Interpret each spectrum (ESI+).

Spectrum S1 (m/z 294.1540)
83.0860  3 | 84.0809  100 C5H10N+ | 85.0293  6 C4H5O2+ | 85.0843  10 | 86.0966  18 C5H12N+ | 88.0396  7 C3H6NO2+ | 95.0863  2 | 97.0296  4 | 97.1020  2 | 102.0552  16 C4H8NO2+ (C8H16O5 lost) | 103.0394  3 | 112.0511  3 | 120.0809  22 C8H10N+ (C4H14O7 lost) | 128.1071  11 C7H14NO+ (C5H10O6 lost) | 132.1020  20 C6H14NO2+ (C6H10O5 lost) | 148.0623  5 | 158.9981  3 | 162.0763  14 C6H12NO4+ (C6H12O3 lost) | 166.0515  2 | 174.1127  21 C8H16NO3+ (C4H8O4 lost) | 186.9914  10 | 188.1284  9 C9H18NO3+ (C3H6O4 lost) | 190.9639  3 | 205.0054  6 | 211.0729  3 | 216.1268  4 | 230.1390  14 C11H20NO4+ (CH2O2 + H2O lost) | 230.9812  12 | 234.1336  9 C10H20NO5+ (C2H4O2 lost) | 248.1492  53 C11H22NO5+ (CH2O2 lost) | 248.9927  12 | 249.1529  9 | 258.1379  16 | 276.1437  19 C12H22NO6+ (H2O lost) | 277.1497  2 | 294.1543  45 precursor
Likely formula C12H23NO7 ([M+H]+, ion C12H24NO7+). (p = 0.97). Eluted at 33 s.

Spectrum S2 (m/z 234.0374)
86.0966  13 | 120.0655  3 | 122.9754  2 | 132.1017  2 | 134.0599  4 | 139.0025  3 | 140.9861  5 | 158.9966  13 | 160.0371  7 C7H7NNaO2+ (C2H2O3 lost) | 161.0211  100 C7H6NaO3+ (C2H3NO2 lost) | 162.0243  9 | 166.0500  4 | 168.9806  3 | 177.0072  3 | 179.1068  4 | 186.9913  27 | 189.0131  3 | 205.0022  17 | 212.9702  5 | 230.9811  24 | 234.0373  37 precursor
Likely formula C9H9NO5 ([M+Na]+, ion C9H9NNaO5+). Another ion of the same compound would help confirm this. (p = 0.91). Eluted at 40 s.

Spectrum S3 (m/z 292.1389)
81.0711  2 | 84.9604  5 | 88.0394  49 C3H6NO2+ | 89.1132  2 | 91.0554  2 | 98.0965  20 C6H12N+ (C6H10O7 lost) | 103.0397  4 C4H7O3+ (C8H15NO4 lost) | 131.0356  2 | 132.1034  3 | 144.1025  18 C7H14NO2+ (C5H8O5 lost) | 145.0506  4 C6H9O4+ (C6H13NO3 lost) | 147.0459  3 | 148.0656  2 | 176.8998  3 | 176.9386  2 | 200.0719  4 | 204.1051  9 | 228.1253  5 | 228.9169  4 | 232.9319  9 | 246.1336  100 C11H20NO5+ (CH2O2 lost) | 246.9277  2 | 247.1410  19 | 250.9418  8 | 261.0659  3 | 276.1478  9 | 292.1432  11
Likely formula C12H21NO7 ([M+H]+, ion C12H22NO7+). (p = 0.92). Eluted at 47 s.

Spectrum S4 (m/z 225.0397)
84.9606  4 | 93.0707  3 | 110.0611  2 | 136.0767  2 | 138.0551  5 | 151.0393  8 C8H7O3+ (C2H2O3 lost) | 152.0725  4 | 155.0599  3 | 155.9769  4 | 162.0075  6 | 165.0442  7 | 165.0566  3 | 166.0520  3 | 170.0831  3 | 179.0346  6 C9H7O4+ (CH2O2 lost) | 180.0655  12 | 182.0836  4 | 184.9714  4 | 196.0622  2 | 200.9754  3 | 203.0257  4 | 207.0016  3 | 207.0290  100 C10H7O5+ (H2O lost) | 208.0322  13 | 208.0611  7 | 225.0396  15 precursor
Likely formula C10H8O6 ([M+H]+, ion C10H9O6+). (p = 0.96). Eluted at 55 s.

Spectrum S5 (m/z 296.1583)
81.0707  4 | 83.0864  4 | 84.9605  4 | 95.0865  4 C7H11+ | 97.0287  2 | 97.1022  3 | 136.0618  100 | 145.0314  3 | 149.1342  3 | 158.9290  3 | 177.0547  17 | 204.9361  3 | 232.9281  15 | 234.1126  31 | 235.1192  5 | 250.9387  11 | 296.1578  27 precursor
Likely formula C12H23N3O4 ([M+Na]+, ion C12H23N3NaO4+). Another ion of the same compound would help confirm this. (p = 0.93). Eluted at 59 s.

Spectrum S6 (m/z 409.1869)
144.0822  2 | 146.0600  17 C9H8NO+ | 188.0706  100 C11H10NO2+ | 189.0743  13 | 205.0972  28 C11H13N2O2+ | 206.1032  4
Ion formula C22H25N4O4+; adduct and structure open. (p = 0.99). Eluted at 64 s.
Structure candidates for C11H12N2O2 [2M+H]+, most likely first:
- 0.30 Tryptophan, NC(Cc1c[nH]c2ccccc12)C(=O)O
- 0.70 other

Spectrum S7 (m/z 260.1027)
84.9603  5 | 86.0974  6 | 90.9773  3 | 169.0775  2 | 170.0601  100 C11H8NO+ (C2H6N2O2 lost) | 171.0637  16 | 181.0514  2 | 187.0866  41 C11H11N2O+ (C2H3NO2 lost) | 188.0919  6 | 215.0817  11 C12H11N2O2+ (CH3NO lost) | 237.9083  13
Likely formula C13H13N3O3 ([M+H]+, ion C13H14N3O3+). (p = 0.86). Eluted at 82 s.

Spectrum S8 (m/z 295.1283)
84.0445  22 C4H6NO+ | 84.9597  4 | 103.0541  2 C8H7+ (C6H12N2O5 lost) | 120.0808  100 C8H10N+ (C6H9NO5 lost) | 121.0841  10 | 130.0500  9 C5H8NO3+ (C9H11NO2 lost) | 131.0491  5 C9H7O+ (C5H12N2O4 lost) | 145.0284  4 | 149.0596  4 C9H9O2+ (C5H10N2O3 lost) | 166.0863  62 C9H12NO2+ (C5H7NO3 lost) | 167.0898  8 | 177.0546  39 | 178.0579  3 | 186.0916  9 C12H12NO+ (C2H7NO4 lost) | 232.0970  8 C13H14NO3+ (CH5NO2 lost) | 232.9281  11 | 234.1125  80 | 235.1158  9 | 250.9388  8 | 277.0823  3 | 278.1029  7 C14H16NO5+ (NH3 lost) | 295.1280  6 precursor
Level 3: C14H18N2O5 | [M+H]+ | Glutamylphenylalanine or isomer | NC(CCC(=O)NC(Cc1ccccc1)C(=O)O)C(=O)O. Eluted at 92 s.

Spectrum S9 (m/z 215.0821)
84.9608  3 | 86.0974  3 | 122.0615  3 | 123.0456  4 | 139.0630  6 | 140.0709  15 | 141.0758  2 | 144.0810  8 C10H10N+ (C2HNO2 lost) | 145.0764  5 C9H9N2+ (C3H2O2 lost) | 150.0572  3 | 157.0284  18 | 168.0678  2 | 169.0762  100 C11H9N2+ (CH2O2 lost) | 170.0798  15 | 176.9415  2 | 178.0504  8 | 196.0604  8 | 215.0819  90 precursor
Likely formula C12H10N2O2 ([M+H]+, ion C12H11N2O2+). (p = 0.93). Eluted at 104 s.
Structure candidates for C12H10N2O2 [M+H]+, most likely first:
- 0.30 2,9-dihydro-1H-pyrido[3,4-b]indole-3-carboxylic acid, O=C(O)C1=Cc2c([nH]c3ccccc23)CN1
- 0.05 4,9-dihydro-3H-pyrido[3,4-b]indole-1-carboxylic acid, O=C(O)C1=NCCc2c1[nH]c1ccccc21 (in silico)
- 0.65 other

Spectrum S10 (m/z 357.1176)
86.0974  3 | 103.0394  6 C4H7O3+ | 117.0349  3 | 133.0879  3 | 145.0285  25 C9H5O2+ | 146.0335  4 | 166.0515  2 | 177.0548  100 C10H9O3+ (C6H12O6 lost) | 178.0605  13 | 195.0646  33 C10H11O4+ (C6H10O5 lost) | 196.0651  5 | 357.1185  2 precursor
Likely formula C16H20O9 ([M+H]+, ion C16H21O9+). (p = 0.97). Eluted at 113 s.
Structure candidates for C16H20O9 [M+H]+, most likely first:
- 0.20 Feruloyl Hexoside, COc1cc(C=CC(=O)OC2OC(CO)C(O)C(O)C2O)ccc1O
- 0.08 HY-N2723, COc1cc(C=CC(=O)OCC2OC(O)C(O)C(O)C2O)ccc1O
- 0.72 other

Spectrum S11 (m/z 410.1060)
185.0421  8 C6H10NaO5+ | 186.0460  1 | 203.0527  2 C6H12NaO6+ | 230.0429  2 C10H9NNaO4+ (C6H12O6 lost) | 248.0529  35 C10H11NNaO5+ (C6H10O5 lost) | 249.0562  5 | 266.9822  1 | 395.0831  1 | 410.1061  100 precursor
Ion formula C16H21NNaO10+; adduct and structure open. Possibly formed in the source. (p = 0.98). Eluted at 116 s.

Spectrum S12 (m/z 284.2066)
84.9598  3 | 89.0607  4 C4H9O2+ (C8H21NO4 lost) | 103.0754  100 C5H11O2+ (C7H19NO4 lost) | 104.0788  6 | 133.0860  3 | 147.1017  35 C7H15O3+ (C5H15NO3 lost) | 148.1050  3 | 198.0077  3 | 240.0181  15 | 258.0284  12 | 267.1803  9 C12H27O6+ (NH3 lost) | 284.2068  5 precursor
Likely formula C12H26O6 ([M+NH4]+, ion C12H30NO6+). Likely class: Organooxygen compounds. (p = 0.96). Eluted at 131 s.
Structure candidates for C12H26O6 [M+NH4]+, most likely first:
- 0.30 2,5,8,11,14,17-Hexaoxaoctadecane, COCCOCCOCCOCCOCCOC
- 0.13 COCCOCCOCCOCCOCCCO
- 0.04 COCCOCCOCCOCCOCC(C)O
- 0.53 other

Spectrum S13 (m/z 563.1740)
166.0522  5 | 205.0504  8 C11H9O4+ | 207.9975  1 C7H5NaO6+• | 247.7339  1 | 250.0852  6 C13H14O5+• | 251.0932  6 C13H15O5+ | 276.1720  1 C17H24O3+• | 307.1173  4 | 335.0436  1 | 335.0801  6 C9H19O13+ | 419.2763  2 | 446.2799  2 | 563.1746  100 precursor
Likely formula C25H32O13 ([M+Na]+, ion C25H32NaO13+). (p = 0.91). Eluted at 131 s.

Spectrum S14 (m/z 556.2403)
85.0286  14 C4H5O2+ | 91.0543  8 C7H7+ | 103.0544  9 C8H7+ | 105.0711  6 | 119.0493  32 C8H7O+ | 127.0407  6 | 131.0493  44 C9H7O+ | 132.0542  6 | 133.0665  9 | 137.0598  100 C8H9O2+ | 138.0632  11 | 147.0443  19 C9H7O2+ | 149.0620  6 | 151.0756  30 C9H11O2+ | 161.0622  36 | 162.0668  8 | 163.0755  84 C10H11O2+ | 164.0818  11 | 175.0757  41 C11H11O2+ | 176.0815  6 | 179.0731  29 C13H9N+• | 181.0887  6 | 187.0757  22 C12H11O2+ | 193.0860  11 C11H13O3+ | 211.0966  13 C11H15O4+ | 217.0864  10 C13H13O3+ | 251.1076  8 C17H15O2+ | 279.1016  9 C18H15O3+ | 309.0420  7 | 309.1118  36 | 310.1146  11 | 311.1269  25 | 312.1361  6 | 341.1396  9 | 447.3473  7 | 513.1102  5
Ion formula C26H38NO12+; adduct and structure open. (p = 1.00). Eluted at 134 s.

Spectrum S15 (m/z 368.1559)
81.0341  8 C5H5O+ | 85.0286  100 C4H5O2+ | 86.0974  8 | 87.0082  11 C3H3O3+ | 91.0553  73 C7H7+ | 97.0286  79 C5H5O2+ | 99.0451  12 C5H7O2+ | 105.0185  62 C3H5O4+ | 108.0452  15 | 109.0295  20 C6H5O2+ | 124.0887  24 | 126.0559  8 | 127.0390  95 C6H7O3+ | 128.0436  6 | 141.0193  8 C6H5O4+ | 145.0516  46 | 159.0293  41 C6H7O5+ | 177.0576  7 | 193.0892  24 | 205.0879  6 | 231.0524  17 | 325.2622  5
Ion formula C14H26NO10+; adduct and structure open. (p = 1.00). Eluted at 136 s.

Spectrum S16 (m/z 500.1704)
75.9474  3 | 76.0224  13 C2H6NS+ | 86.0973  4 | 90.9782  3 | 105.0710  17 C8H9+ | 130.0515  4 | 133.0647  27 C9H9O+ | 140.0696  5 | 161.0599  100 C10H9O2+ | 162.0230  21 C5H8NO3S+ | 162.0645  7 | 179.0512  33 C8H9N3S+• | 193.0862  44 C11H13O3+ | 194.0919  4 | 232.0722  4 C11H10N3O3+ | 233.0605  7 | 233.9001  3 | 308.0918  23 | 310.0930  4 C14H16NO7+ (C7H14N2O2S lost) | 332.2961  3 | 426.4131  3 | 445.0083  3 | 447.3576  5
Likely formula C21H29N3O9S ([M+H]+, ion C21H30N3O9S+). (p = 0.99). Eluted at 138 s.
Structure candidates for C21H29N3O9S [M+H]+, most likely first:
- 0.43 S-sinapylglutathione, COc1cc(C=CCSCC(NC(=O)CCC(N)C(=O)O)C(=O)NCC(=O)O)cc(OC)c1O
- 0.06 sinapyl-glutathione, COc1cc(C=CCNC(CCC(=O)NC(CS)C(=O)NCC(=O)O)C(=O)O)cc(OC)c1O
- 0.51 other

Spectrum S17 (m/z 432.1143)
86.0975  11 C5H12N+ | 89.0605  6 C4H9O2+ | 123.0450  2 | 133.0873  3 | 136.0408  2 | 137.0492  8 | 140.0693  3 | 153.0561  3 | 166.0156  2 | 166.0502  17 C8H8NO3+ | 179.0597  6 | 181.0394  8 | 194.0477  10 | 196.0606  27 C9H10NO4+ | 197.0661  3 | 224.0558  100 C10H10NO5+ | 225.0416  3 | 225.0592  14 | 271.1148  2 | 363.1467  6 | 364.1523  2
Likely formula C17H21NO12 ([M+H]+, ion C17H22NO12+). Likely class: Organooxygen compounds. (p = 0.92). Eluted at 139 s.

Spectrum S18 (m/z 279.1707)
80.9486  4 | 81.0704  3 | 84.9604  4 | 86.0972  4 | 90.9774  3 | 91.0551  3 | 95.0863  2 | 107.0499  2 | 109.1026  2 | 120.0809  85 C8H10N+ (C7H13NO3 lost) | 121.0656  3 | 121.0853  4 | 132.1033  3 | 149.0254  11 | 159.0817  2 | 163.0775  3 | 180.1021  100 C10H14NO2+ (C5H9NO lost) | 181.1078  12 | 200.9208  3 | 216.1067  2 | 216.9540  8 | 218.9305  2 | 219.0592  3 | 219.1521  3 | 228.9164  2 | 234.9654  8 | 256.9121  2 | 279.1703  3 precursor
Likely formula C15H22N2O3 ([M+H]+, ion C15H23N2O3+). Likely class: Carboxylic acids and derivatives. (p = 0.98). Eluted at 148 s.

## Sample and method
Sample origin: Zea mays
Mass spectrometer: Q-Exactive
Preparation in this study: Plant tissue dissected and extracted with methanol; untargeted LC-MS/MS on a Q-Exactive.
Material: corn plant tissue
Extract: methanol
Treatment: untreated control
Dataset: Corn-Bacillus Interaction V
Repository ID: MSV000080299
